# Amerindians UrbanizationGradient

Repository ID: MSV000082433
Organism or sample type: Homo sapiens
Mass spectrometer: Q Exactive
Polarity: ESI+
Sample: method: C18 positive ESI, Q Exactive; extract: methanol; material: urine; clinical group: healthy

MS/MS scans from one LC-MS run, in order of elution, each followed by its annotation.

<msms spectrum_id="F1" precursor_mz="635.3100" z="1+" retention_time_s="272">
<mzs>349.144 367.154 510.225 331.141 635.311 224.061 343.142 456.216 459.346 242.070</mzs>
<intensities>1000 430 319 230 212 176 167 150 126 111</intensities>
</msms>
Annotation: Not annotated.

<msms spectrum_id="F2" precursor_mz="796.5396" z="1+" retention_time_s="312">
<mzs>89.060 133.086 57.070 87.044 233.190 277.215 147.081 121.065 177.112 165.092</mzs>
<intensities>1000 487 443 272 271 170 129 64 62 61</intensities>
<ion>"C4H9O2+" "C6H13O3+" "C4H9+" "C4H7O2+" "C16H25O+" "C18H29O2+" "C10H11O+" "C8H9O+" "C8H17O4+" "C10H13O2+"</ion>
</msms>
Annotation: C40H78NO14+; most likely C40H74O14 as [M+NH4]+. No structure assigned. Likely class: Benzene and substituted derivatives. Estimated probability 0.95.
Candidates for C40H74O14 [M+NH4]+, with the chance of each: Triton X-100.13, CC(C)(C)CC(C)(C)c1ccc(OCCOCCOCCOCCOCCOCCOCCOCCOCCOCCOCCOCCOCCO)cc1 (0.48); CCCCCCCCc1ccc(OCCOCCOCCOCCOCCOCCOCCOCCOCCOCCOCCOCCOCCO)cc1 (0.15); something else (0.37)

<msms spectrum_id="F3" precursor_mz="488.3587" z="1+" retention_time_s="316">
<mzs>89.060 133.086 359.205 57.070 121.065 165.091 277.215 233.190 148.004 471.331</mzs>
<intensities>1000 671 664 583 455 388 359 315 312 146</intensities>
<ion>"" "" "C18H31O7+ loss of C8H19N" "C4H9+" "C8H9O+" "C10H13O2+" "" "C16H25O+" "" "C26H47O7+ loss of NH3"</ion>
</msms>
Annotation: Composition C26H50NO7+; not identified further. Estimated probability 1.00.

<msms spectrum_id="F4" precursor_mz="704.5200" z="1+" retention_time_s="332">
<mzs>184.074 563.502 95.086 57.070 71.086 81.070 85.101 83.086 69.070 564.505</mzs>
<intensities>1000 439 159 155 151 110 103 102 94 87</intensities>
<ion>"C5H15NO4P+" "C36H67O4+ loss of C2H8NO4P" "C7H11+" "C4H9+" "C5H11+" "C6H9+" "C6H13+" "C6H11+" "C5H9+" ""</ion>
</msms>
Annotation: Precursor ion composition C38H75NO8P+; no structure assigned.
